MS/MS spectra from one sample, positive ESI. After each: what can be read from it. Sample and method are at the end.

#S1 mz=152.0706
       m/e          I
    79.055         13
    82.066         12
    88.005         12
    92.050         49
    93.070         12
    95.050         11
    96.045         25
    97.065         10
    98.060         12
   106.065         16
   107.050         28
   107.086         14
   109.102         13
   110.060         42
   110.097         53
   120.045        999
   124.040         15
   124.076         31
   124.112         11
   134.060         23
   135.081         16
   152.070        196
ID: Composition C8H10NO2+; not identified further. Confidence 1.00. tR 8.3 min.
Annotated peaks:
- 92.050 = C6H6N+ (loss of C2H4O2)
- 110.060 = C6H8NO+ (loss of C2H2O)
- 120.045 = C7H6NO+ (loss of CH4O)
- 152.070 = C8H10NO2+ precursor

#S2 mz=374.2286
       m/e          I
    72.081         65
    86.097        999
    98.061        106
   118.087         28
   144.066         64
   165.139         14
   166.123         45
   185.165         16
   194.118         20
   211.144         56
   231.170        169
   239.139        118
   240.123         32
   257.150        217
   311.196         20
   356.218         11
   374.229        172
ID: C17H32N3O6+; most likely C17H31N3O6 as [M+H]+. No structure assigned. Likely class: Carboxylic acids and derivatives. Confidence 1.00. tR 8.6 min.
Annotated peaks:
- 72.081 = C4H10N+
- 86.097 = C5H12N+
- 98.061 = C5H8NO+
- 144.066 = C6H10NO3+
- 166.123 = C10H16NO+
- 211.144 = C11H19N2O2+
- 231.170 = C11H23N2O3+
- 239.139 = C12H19N2O3+
- 257.150 = C12H21N2O4+
- 374.229 = C17H32N3O6+ precursor
Possible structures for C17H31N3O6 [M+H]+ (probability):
- CC(C)CC(NC(=O)CCCC(N)C(=O)O)C(=O)NC(C(=O)O)C(C)C (in silico), p=0.16
- not listed, p=0.84

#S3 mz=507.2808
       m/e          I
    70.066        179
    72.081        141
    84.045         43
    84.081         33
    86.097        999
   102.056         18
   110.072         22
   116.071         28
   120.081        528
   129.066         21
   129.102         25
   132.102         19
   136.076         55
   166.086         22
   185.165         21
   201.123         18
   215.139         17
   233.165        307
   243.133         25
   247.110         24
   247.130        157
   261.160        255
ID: Composition C25H39N4O7+; not identified further. Confidence 0.98. tR 8.3 min.
Annotated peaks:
- 70.066 = C4H8N+
- 72.081 = C4H10N+
- 84.045 = C4H6NO+
- 86.097 = C5H12N+
- 120.081 = C8H10N+
- 136.076 = C8H10NO+
- 233.165 = C14H21N2O+
- 247.130 = C10H19N2O5+
- 261.160 = C15H21N2O2+

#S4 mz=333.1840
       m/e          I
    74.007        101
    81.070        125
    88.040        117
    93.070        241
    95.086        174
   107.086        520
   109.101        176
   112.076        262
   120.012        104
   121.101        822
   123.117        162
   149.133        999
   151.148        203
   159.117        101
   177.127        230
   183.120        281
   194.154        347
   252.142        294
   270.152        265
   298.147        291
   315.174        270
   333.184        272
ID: C15H29N2O4S+; most likely C15H28N2O4S as [M+H]+. No structure assigned. Likely class: Carboxylic acids and derivatives. Confidence 0.96. tR 8.4 min.
Annotated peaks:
- 74.007 = C2H4NS+
- 81.070 = C6H9+
- 88.040 = C3H6NO2+
- 93.070 = C7H9+
- 95.086 = C7H11+
- 107.086 = C8H11+
- 109.101 = C8H13+
- 112.076 = C6H10NO+
- 120.012 = C3H6NO2S+
- 121.101 = C9H13+
- 123.117 = C9H15+
- 149.133 = C11H17+
- 151.148 = C11H19+
- 159.117 = C12H15+
- 177.127 = C12H17O+
- 183.120 = C11H19S+
- 194.154 = C12H20NO+
- 252.142 = C14H22NOS+ (loss of CH7NO3)
- 270.152 = C14H24NO2S+ (loss of CH5NO2)
- 298.147 = C15H24NO3S+ (loss of H2O + NH3)
- 315.174 = C15H27N2O3S+ (loss of H2O)
- 333.184 = C15H29N2O4S+ precursor

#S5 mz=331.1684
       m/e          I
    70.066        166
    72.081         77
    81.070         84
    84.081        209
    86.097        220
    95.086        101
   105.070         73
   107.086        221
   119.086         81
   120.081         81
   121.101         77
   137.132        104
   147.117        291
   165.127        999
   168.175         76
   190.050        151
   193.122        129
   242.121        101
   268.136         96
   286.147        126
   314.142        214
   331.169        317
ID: Composition C15H27N2O4S+; not identified further. Confidence 0.99. tR 8.3 min.
Annotated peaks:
- 70.066 = C4H8N+
- 72.081 = C4H10N+
- 81.070 = C6H9+
- 84.081 = C5H10N+
- 86.097 = C5H12N+
- 95.086 = C7H11+
- 105.070 = C8H9+
- 107.086 = C8H11+
- 119.086 = C9H11+
- 120.081 = C8H10N+
- 121.101 = C9H13+
- 137.132 = C10H17+
- 147.117 = C11H15+
- 165.127 = C11H17O+
- 168.175 = C11H22N+
- 193.122 = C12H17O2+
- 242.121 = C12H20NO2S+ (loss of C3H7NO2)
- 268.136 = C14H22NO2S+ (loss of CH5NO2)
- 286.147 = C14H24NO3S+ (loss of CH3NO)
- 314.142 = C15H24NO4S+ (loss of NH3)
- 331.169 = C15H27N2O4S+ precursor

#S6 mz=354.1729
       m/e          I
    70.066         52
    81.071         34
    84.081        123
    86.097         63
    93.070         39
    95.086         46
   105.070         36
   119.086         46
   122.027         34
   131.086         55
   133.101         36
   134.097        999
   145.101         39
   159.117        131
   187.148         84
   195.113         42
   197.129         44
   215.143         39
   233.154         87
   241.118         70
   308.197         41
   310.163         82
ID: C18H28NO4S+; most likely C18H27NO4S as [M+H]+. No structure assigned. Confidence 0.94. tR 8.7 min.
Annotated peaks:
- 70.066 = C4H8N+
- 84.081 = C5H10N+
- 86.097 = C5H12N+
- 95.086 = C7H11+
- 119.086 = C9H11+
- 131.086 = C10H11+
- 134.097 = C9H12N+
- 159.117 = C12H15+
- 187.148 = C14H19+
- 233.154 = C15H21O2+

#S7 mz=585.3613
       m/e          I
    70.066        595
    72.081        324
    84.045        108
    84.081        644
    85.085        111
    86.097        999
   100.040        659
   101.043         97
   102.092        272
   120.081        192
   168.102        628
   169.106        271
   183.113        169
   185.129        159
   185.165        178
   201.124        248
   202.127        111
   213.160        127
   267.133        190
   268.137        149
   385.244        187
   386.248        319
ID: Tentative: dehydroxynocardamine (C27H48N6O8, [M+H]+), O=C1CCC(=O)NCCCCCN(O)C(=O)CCC(=O)NCCCCCN(O)C(=O)CCC(=O)NCCCCCN1, or a close isomer. tR 8.4 min.
Annotated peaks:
- 70.066 = C4H8N+
- 84.045 = C4H6NO+
- 84.081 = C5H10N+
- 86.097 = C5H12N+
- 100.040 = C4H6NO2+
- 102.092 = C5H12NO+
- 120.081 = C8H10N+
- 168.102 = C9H14NO2+
- 183.113 = C9H15N2O2+
- 185.129 = C9H17N2O2+
- 201.124 = C9H17N2O3+
- 267.133 = C11H17N5O3+•
- 385.244 = C18H33N4O5+

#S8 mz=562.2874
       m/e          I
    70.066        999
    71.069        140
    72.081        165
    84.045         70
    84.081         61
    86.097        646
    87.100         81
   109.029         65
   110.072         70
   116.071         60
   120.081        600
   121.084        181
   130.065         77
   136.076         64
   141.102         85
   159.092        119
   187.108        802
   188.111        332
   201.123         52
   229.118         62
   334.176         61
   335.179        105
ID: C27H40N5O8+; most likely C27H39N5O8 as [M+H]+. No structure assigned. Likely class: Polypeptides. Confidence 0.95. tR 8.2 min.
Annotated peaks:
- 70.066 = C4H8N+
- 72.081 = C4H10N+
- 84.045 = C4H6NO+
- 84.081 = C5H10N+
- 86.097 = C5H12N+
- 109.029 = C6H5O2+
- 110.072 = C5H8N3+
- 116.071 = C5H10NO2+
- 120.081 = C8H10N+
- 130.065 = C9H8N+
- 136.076 = C8H10NO+
- 141.102 = C7H13N2O+
- 159.092 = C10H11N2+
- 187.108 = C8H15N2O3+
- 201.123 = C9H17N2O3+
- 229.118 = C10H17N2O4+
- 334.176 = C17H24N3O4+

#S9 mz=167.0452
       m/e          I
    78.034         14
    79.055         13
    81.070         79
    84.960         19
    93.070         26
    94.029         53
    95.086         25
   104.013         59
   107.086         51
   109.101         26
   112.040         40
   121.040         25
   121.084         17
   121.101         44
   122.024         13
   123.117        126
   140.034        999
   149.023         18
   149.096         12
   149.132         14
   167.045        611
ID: C7H7N2O3+; most likely C7H6N2O3 as [M+H]+. No structure assigned. Likely class: Pyridines and derivatives. Confidence 0.95. tR 8.6 min.
Annotated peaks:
- 94.029 = C5H4NO+ (loss of C2H3NO2)
- 112.040 = C5H6NO2+ (loss of C2HNO)
- 140.034 = C6H6NO3+ (loss of HCN)
- 167.045 = C7H7N2O3+ precursor
Possible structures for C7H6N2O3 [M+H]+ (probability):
- 2-carbamoylpyridine-4-carboxylic acid, NC(=O)c1cc(C(=O)O)ccn1, p=0.08
- 6-carbamoylpyridine-2-carboxylic acid, NC(=O)c1cccc(C(=O)O)n1, p=0.06
- not listed, p=0.86

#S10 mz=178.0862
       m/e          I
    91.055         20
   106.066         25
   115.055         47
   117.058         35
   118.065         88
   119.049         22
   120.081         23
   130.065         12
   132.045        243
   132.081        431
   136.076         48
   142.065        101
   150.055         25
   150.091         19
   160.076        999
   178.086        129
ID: Composition C10H12NO2+; not identified further. Confidence 1.00. tR 8.4 min.
Annotated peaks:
- 115.055 = C9H7+ (loss of CH5NO2)
- 118.065 = C8H8N+ (loss of C2H4O2)
- 132.045 = C8H6NO+ (loss of C2H6O)
- 132.081 = C9H10N+ (loss of CH2O2)
- 136.076 = C8H10NO+ (loss of C2H2O)
- 142.065 = C10H8N+ (loss of 2 H2O)
- 160.076 = C10H10NO+ (loss of H2O)
- 178.086 = C10H12NO2+ precursor

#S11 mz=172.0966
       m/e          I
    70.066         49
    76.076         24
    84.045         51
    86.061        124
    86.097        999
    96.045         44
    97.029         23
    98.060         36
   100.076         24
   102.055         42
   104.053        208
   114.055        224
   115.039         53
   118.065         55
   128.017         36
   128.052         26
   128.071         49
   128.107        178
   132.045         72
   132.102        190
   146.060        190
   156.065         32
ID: Composition C8H14NO3+; not identified further. Confidence 0.99. tR 8.8 min.
Annotated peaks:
- 70.066 = C4H8N+
- 84.045 = C4H6NO+ (loss of C4H8O2)
- 86.061 = C4H8NO+ (loss of C4H6O2)
- 86.097 = C5H12N+ (loss of C3H2O3)
- 96.045 = C5H6NO+ (loss of C3H8O2)
- 102.055 = C4H8NO2+ (loss of C4H6O)
- 114.055 = C5H8NO2+ (loss of C3H6O)
- 115.039 = C5H7O3+ (loss of C3H7N)
- 118.065 = C8H8N+ (loss of 3 H2O)
- 128.071 = C6H10NO2+ (loss of C2H4O)
- 128.107 = C7H14NO+ (loss of CO2)

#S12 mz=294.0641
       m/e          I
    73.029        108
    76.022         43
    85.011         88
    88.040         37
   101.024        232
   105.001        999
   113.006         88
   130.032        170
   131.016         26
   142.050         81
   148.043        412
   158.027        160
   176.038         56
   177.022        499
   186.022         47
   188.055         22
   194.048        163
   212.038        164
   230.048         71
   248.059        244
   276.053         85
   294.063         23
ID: C10H16NO7S+; most likely C10H15NO7S as [M+H]+. No structure assigned. Likely class: Carboxylic acids and derivatives. Confidence 1.00. tR 8.6 min.
Annotated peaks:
- 73.029 = C3H5O2+
- 76.022 = C2H6NS+
- 85.011 = C4H5S+
- 101.024 = C4H5O3+
- 105.001 = C3H5O2S+
- 113.006 = C5H5OS+
- 130.032 = C5H8NOS+
- 142.050 = C6H8NO3+
- 148.043 = C5H10NO2S+
- 158.027 = C6H8NO2S+
- 176.038 = C6H10NO3S+
- 177.022 = C6H9O4S+
- 186.022 = C7H8NO3S+
- 194.048 = C6H12NO4S+
- 212.038 = C9H10NO3S+ (loss of CH6O4)
- 230.048 = C9H12NO4S+ (loss of CH2O2 + H2O)
- 248.059 = C9H14NO5S+ (loss of CH2O2)
- 276.053 = C10H14NO6S+ (loss of H2O)
- 294.063 = C10H16NO7S+ precursor
Possible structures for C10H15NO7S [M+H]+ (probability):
- O=C(O)CCSCC(NC(=O)CCC(=O)O)C(=O)O (in silico), p=0.11
- NC(CSCCC(=O)OC(=O)CCC(=O)O)C(=O)O (in silico), p=0.03
- not listed, p=0.86

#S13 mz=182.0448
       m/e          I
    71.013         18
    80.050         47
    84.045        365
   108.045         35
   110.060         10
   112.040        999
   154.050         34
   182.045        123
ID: Composition C8H8NO4+; not identified further. Confidence 1.00. tR 9.0 min.
Annotated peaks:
- 80.050 = C5H6N+
- 84.045 = C4H6NO+ (loss of C4H2O3)
- 112.040 = C5H6NO2+ (loss of C3H2O2)
- 182.045 = C8H8NO4+ precursor

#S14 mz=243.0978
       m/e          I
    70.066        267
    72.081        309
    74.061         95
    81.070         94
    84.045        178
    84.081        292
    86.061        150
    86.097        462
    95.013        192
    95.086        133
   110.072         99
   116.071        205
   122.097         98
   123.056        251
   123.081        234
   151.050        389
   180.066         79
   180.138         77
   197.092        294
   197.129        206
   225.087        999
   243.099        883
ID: C10H15N2O5+; most likely C10H14N2O5 as [M+H]+. No structure assigned. Likely class: Carboxylic acids and derivatives. Confidence 0.84. tR 8.4 min.
Annotated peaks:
- 70.066 = C4H8N+
- 72.081 = C4H10N+
- 74.061 = C3H8NO+
- 81.070 = C6H9+
- 84.045 = C4H6NO+
- 84.081 = C5H10N+
- 86.061 = C4H8NO+
- 86.097 = C5H12N+
- 95.013 = C5H3O2+
- 95.086 = C7H11+
- 116.071 = C5H10NO2+
- 122.097 = C8H12N+
- 123.056 = C6H7N2O+
- 123.081 = C8H11O+
- 151.050 = C7H7N2O2+ (loss of C3H8O3)
- 180.066 = C9H10NO3+ (loss of CH5NO2)
- 197.092 = C9H13N2O3+ (loss of CH2O2)
- 225.087 = C10H13N2O4+ (loss of H2O)
- 243.099 = C10H15N2O5+ precursor

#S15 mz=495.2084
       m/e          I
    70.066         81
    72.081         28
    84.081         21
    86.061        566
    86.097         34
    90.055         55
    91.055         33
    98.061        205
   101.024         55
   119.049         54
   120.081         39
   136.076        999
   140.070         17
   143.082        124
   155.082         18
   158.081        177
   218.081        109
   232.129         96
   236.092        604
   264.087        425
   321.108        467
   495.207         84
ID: C22H31N4O9+; most likely C22H30N4O9 as [M+H]+. No structure assigned. Confidence 0.93. tR 8.8 min.
Annotated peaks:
- 70.066 = C4H8N+
- 86.061 = C4H8NO+
- 90.055 = C3H8NO2+
- 98.061 = C5H8NO+
- 101.024 = C4H5O3+
- 119.049 = C8H7O+
- 136.076 = C8H10NO+
- 143.082 = C6H11N2O2+
- 158.081 = C7H12NO3+
- 218.081 = C12H12NO3+
- 232.129 = C9H18N3O4+
- 236.092 = C12H14NO4+
- 264.087 = C13H14NO5+
- 321.108 = C15H17N2O6+
- 495.207 = C22H31N4O9+ precursor

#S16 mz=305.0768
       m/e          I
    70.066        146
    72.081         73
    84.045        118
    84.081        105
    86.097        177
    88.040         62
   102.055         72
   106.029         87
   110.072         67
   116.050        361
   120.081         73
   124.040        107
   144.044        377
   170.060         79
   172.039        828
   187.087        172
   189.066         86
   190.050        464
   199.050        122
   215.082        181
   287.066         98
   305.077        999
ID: C14H13N2O6+; most likely C14H12N2O6 as [M+H]+. No structure assigned. Likely class: Carboxylic acids and derivatives. Confidence 0.96. tR 8.5 min.
Annotated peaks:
- 70.066 = C4H8N+
- 84.045 = C4H6NO+
- 88.040 = C3H6NO2+
- 102.055 = C4H8NO2+
- 106.029 = C6H4NO+
- 116.050 = C8H6N+
- 120.081 = C8H10N+
- 124.040 = C6H6NO2+
- 144.044 = C9H6NO+
- 170.060 = C11H8NO+
- 172.039 = C10H6NO2+
- 187.087 = C11H11N2O+
- 189.066 = C10H9N2O2+
- 190.050 = C10H8NO3+
- 199.050 = C11H7N2O2+
- 215.082 = C12H11N2O2+ (loss of C2H2O4)
- 287.066 = C14H11N2O5+ (loss of H2O)
- 305.077 = C14H13N2O6+ precursor
Possible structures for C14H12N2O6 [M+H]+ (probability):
- 2-(2-oxo-1,2-dihydroquinoline-4-carboxamido)succinic acid, O=C(O)CC(NC(=O)c1cc(O)nc2ccccc12)C(=O)O, p=0.17
- not listed, p=0.83

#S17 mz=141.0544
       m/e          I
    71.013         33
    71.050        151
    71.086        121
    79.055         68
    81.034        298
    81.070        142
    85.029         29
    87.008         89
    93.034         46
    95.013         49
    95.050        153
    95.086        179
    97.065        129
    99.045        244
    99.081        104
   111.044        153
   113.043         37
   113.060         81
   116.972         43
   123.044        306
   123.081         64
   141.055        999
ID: C7H9O3+; most likely C7H8O3 as [M+H]+. No structure assigned. Confidence 0.88. tR 9.0 min.
Annotated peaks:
- 71.013 = C3H3O2+ (loss of C4H6O)
- 71.050 = C4H7O+ (loss of C3H2O2)
- 79.055 = C6H7+ (loss of CH2O3)
- 81.034 = C5H5O+ (loss of C2H4O2)
- 85.029 = C4H5O2+ (loss of C3H4O)
- 87.008 = C3H3O3+ (loss of C4H6)
- 93.034 = C6H5O+ (loss of CH4O2)
- 95.013 = C5H3O2+ (loss of C2H6O)
- 95.050 = C6H7O+ (loss of CH2O2)
- 97.065 = C6H9O+ (loss of CO2)
- 99.045 = C5H7O2+ (loss of C2H2O)
- 111.044 = C6H7O2+ (loss of CH2O)
- 113.060 = C6H9O2+ (loss of CO)
- 123.044 = C7H7O2+ (loss of H2O)
- 141.055 = C7H9O3+ precursor

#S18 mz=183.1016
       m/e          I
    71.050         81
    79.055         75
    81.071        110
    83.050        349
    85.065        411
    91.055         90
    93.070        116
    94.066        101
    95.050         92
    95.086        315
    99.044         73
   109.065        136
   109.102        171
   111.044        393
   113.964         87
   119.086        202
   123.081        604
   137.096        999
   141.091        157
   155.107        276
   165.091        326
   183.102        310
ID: Composition C10H15O3+; not identified further. Confidence 1.00. tR 8.3 min.
Annotated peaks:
- 71.050 = C4H7O+
- 79.055 = C6H7+
- 81.071 = C6H9+
- 83.050 = C5H7O+
- 85.065 = C5H9O+ (loss of C5H6O2)
- 91.055 = C7H7+ (loss of C3H8O3)
- 93.070 = C7H9+ (loss of C3H6O3)
- 95.050 = C6H7O+ (loss of C4H8O2)
- 95.086 = C7H11+ (loss of C3H4O3)
- 99.044 = C5H7O2+ (loss of C5H8O)
- 109.065 = C7H9O+ (loss of C3H6O2)
- 109.102 = C8H13+ (loss of C2H2O3)
- 111.044 = C6H7O2+ (loss of C4H8O)
- 119.086 = C9H11+ (loss of CH2O2 + H2O)
- 123.081 = C8H11O+ (loss of C2H4O2)
- 137.096 = C9H13O+ (loss of CH2O2)
- 141.091 = C8H13O2+ (loss of C2H2O)
- 155.107 = C9H15O2+ (loss of CO)
- 165.091 = C10H13O2+ (loss of H2O)
- 183.102 = C10H15O3+ precursor

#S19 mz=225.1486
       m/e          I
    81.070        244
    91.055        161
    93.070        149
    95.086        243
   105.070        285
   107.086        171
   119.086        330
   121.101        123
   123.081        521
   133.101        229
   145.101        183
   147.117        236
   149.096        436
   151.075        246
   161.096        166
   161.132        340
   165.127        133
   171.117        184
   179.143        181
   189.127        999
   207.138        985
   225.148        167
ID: C13H21O3+; most likely C13H20O3 as [M+H]+. No structure assigned. Confidence 0.94. tR 8.9 min.
Annotated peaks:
- 81.070 = C6H9+
- 91.055 = C7H7+
- 93.070 = C7H9+
- 95.086 = C7H11+
- 105.070 = C8H9+
- 107.086 = C8H11+
- 119.086 = C9H11+
- 121.101 = C9H13+
- 123.081 = C8H11O+
- 133.101 = C10H13+ (loss of C3H8O3)
- 145.101 = C11H13+ (loss of C2H8O3)
- 147.117 = C11H15+ (loss of C2H6O3)
- 149.096 = C10H13O+ (loss of C3H8O2)
- 151.075 = C9H11O2+ (loss of C4H10O)
- 161.096 = C11H13O+ (loss of C2H8O2)
- 161.132 = C12H17+ (loss of CH2O2 + H2O)
- 165.127 = C11H17O+ (loss of C2H4O2)
- 171.117 = C13H15+ (loss of 3 H2O)
- 179.143 = C12H19O+ (loss of CH2O2)
- 189.127 = C13H17O+ (loss of 2 H2O)
- 207.138 = C13H19O2+ (loss of H2O)
- 225.148 = C13H21O3+ precursor

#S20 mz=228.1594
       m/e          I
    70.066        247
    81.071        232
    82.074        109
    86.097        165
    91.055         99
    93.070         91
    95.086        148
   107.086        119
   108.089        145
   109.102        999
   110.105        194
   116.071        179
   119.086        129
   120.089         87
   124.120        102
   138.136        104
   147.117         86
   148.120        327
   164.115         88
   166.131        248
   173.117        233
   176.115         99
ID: Composition C12H22NO3+; not identified further. Confidence 0.93. tR 9.0 min.
Annotated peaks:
- 70.066 = C4H8N+
- 81.071 = C6H9+
- 86.097 = C5H12N+
- 91.055 = C7H7+
- 93.070 = C7H9+
- 95.086 = C7H11+
- 107.086 = C8H11+
- 109.102 = C8H13+
- 116.071 = C5H10NO2+
- 119.086 = C9H11+
- 147.117 = C11H15+ (loss of CH7NO3)
- 173.117 = C9H17O3+ (loss of C3H5N)

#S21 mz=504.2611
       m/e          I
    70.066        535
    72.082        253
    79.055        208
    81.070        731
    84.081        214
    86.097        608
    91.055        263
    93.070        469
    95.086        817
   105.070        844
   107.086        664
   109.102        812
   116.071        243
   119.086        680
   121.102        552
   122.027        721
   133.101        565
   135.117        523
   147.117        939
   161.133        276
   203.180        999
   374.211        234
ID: C24H42NO8S+; most likely C24H41NO8S as [M+H]+. No structure assigned. Likely class: Prenol lipids. Confidence 0.94. tR 9.0 min.
Annotated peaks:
- 70.066 = C4H8N+
- 72.082 = C4H10N+
- 79.055 = C6H7+
- 81.070 = C6H9+
- 84.081 = C5H10N+
- 86.097 = C5H12N+
- 91.055 = C7H7+
- 93.070 = C7H9+
- 95.086 = C7H11+
- 105.070 = C8H9+
- 107.086 = C8H11+
- 109.102 = C8H13+
- 116.071 = C5H10NO2+
- 119.086 = C9H11+
- 121.102 = C9H13+
- 122.027 = C3H8NO2S+
- 133.101 = C10H13+
- 135.117 = C10H15+
- 147.117 = C11H15+
- 161.133 = C12H17+
- 203.180 = C15H23+

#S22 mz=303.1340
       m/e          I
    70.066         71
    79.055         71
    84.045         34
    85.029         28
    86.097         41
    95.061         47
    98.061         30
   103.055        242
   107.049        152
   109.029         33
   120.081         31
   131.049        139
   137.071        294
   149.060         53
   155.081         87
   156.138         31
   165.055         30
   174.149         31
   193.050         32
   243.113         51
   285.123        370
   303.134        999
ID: C16H19N2O4+; most likely C16H18N2O4 as [M+H]+. No structure assigned. Confidence 0.81. tR 8.3 min.
Annotated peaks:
- 70.066 = C4H8N+
- 79.055 = C6H7+
- 84.045 = C4H6NO+
- 85.029 = C4H5O2+
- 86.097 = C5H12N+
- 95.061 = C5H7N2+
- 98.061 = C5H8NO+
- 103.055 = C8H7+
- 107.049 = C7H7O+
- 109.029 = C6H5O2+
- 120.081 = C8H10N+
- 131.049 = C9H7O+
- 137.071 = C7H9N2O+
- 149.060 = C9H9O2+
- 155.081 = C7H11N2O2+
- 165.055 = C9H9O3+
- 193.050 = C10H9O4+
- 243.113 = C14H15N2O2+ (loss of C2H4O2)
- 285.123 = C16H17N2O3+ (loss of H2O)
- 303.134 = C16H19N2O4+ precursor

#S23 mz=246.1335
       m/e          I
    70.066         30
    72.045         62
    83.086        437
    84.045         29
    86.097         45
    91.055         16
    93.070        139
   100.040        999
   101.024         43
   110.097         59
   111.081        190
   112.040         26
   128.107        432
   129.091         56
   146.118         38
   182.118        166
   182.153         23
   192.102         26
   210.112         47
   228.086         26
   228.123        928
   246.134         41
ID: C11H20NO5+; most likely C11H19NO5 as [M+H]+. No structure assigned. Confidence 0.98. tR 8.4 min.
Annotated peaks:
- 72.045 = C3H6NO+
- 83.086 = C6H11+
- 86.097 = C5H12N+
- 93.070 = C7H9+
- 100.040 = C4H6NO2+
- 101.024 = C4H5O3+
- 110.097 = C7H12N+
- 111.081 = C7H11O+
- 128.107 = C7H14NO+
- 129.091 = C7H13O2+
- 182.118 = C10H16NO2+ (loss of CH2O2 + H2O)
- 210.112 = C11H16NO3+ (loss of 2 H2O)
- 228.123 = C11H18NO4+ (loss of H2O)
- 246.134 = C11H20NO5+ precursor
Possible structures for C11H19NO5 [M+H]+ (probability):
- O=C(O)CCCCCCNC(=O)CCC(=O)O (in silico), p=0.14
- 6-(3-carboxypropanoylamino)-2-methylhexanoic acid, CC(CCCCNC(=O)CCC(=O)O)C(=O)O, p=0.05
- not listed, p=0.81

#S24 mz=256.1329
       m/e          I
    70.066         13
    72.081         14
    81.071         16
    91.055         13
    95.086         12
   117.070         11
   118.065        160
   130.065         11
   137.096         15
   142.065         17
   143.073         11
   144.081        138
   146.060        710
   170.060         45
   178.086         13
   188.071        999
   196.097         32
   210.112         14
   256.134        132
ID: Composition C16H18NO2+; not identified further. Confidence 0.99. tR 8.9 min.
Annotated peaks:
- 118.065 = C8H8N+
- 144.081 = C10H10N+
- 146.060 = C9H8NO+
- 170.060 = C11H8NO+ (loss of C5H10O)
- 188.071 = C11H10NO2+ (loss of C5H8)
- 256.134 = C16H18NO2+ precursor

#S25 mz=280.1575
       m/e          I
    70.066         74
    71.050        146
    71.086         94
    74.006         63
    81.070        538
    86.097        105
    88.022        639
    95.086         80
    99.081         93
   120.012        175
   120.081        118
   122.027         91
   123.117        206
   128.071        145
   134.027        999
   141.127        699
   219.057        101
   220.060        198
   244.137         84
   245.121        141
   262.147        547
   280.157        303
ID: Ion formula probably C12H26NO4S+. Confidence 0.76. tR 8.3 min.
Annotated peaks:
- 70.066 = C4H8N+
- 71.050 = C4H7O+
- 71.086 = C5H11+
- 74.006 = C2H4NS+
- 81.070 = C6H9+
- 86.097 = C5H12N+
- 88.022 = C3H6NS+
- 95.086 = C7H11+
- 99.081 = C6H11O+
- 120.012 = C3H6NO2S+
- 120.081 = C8H10N+
- 122.027 = C3H8NO2S+
- 123.117 = C9H15+
- 128.071 = C6H10NO2+
- 134.027 = C4H8NO2S+
- 141.127 = C9H17O+
- 244.137 = C12H22NO2S+ (loss of 2 H2O)
- 245.121 = C12H21O3S+ (loss of H2O + NH3)
- 280.157 = C12H26NO4S+ precursor

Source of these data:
Organism: Streptomyces clavuligerus
Strain: ATCC 27064
Study: Streptomyces clavuligerus Lab
Tags: Specialized metabolites
Accession: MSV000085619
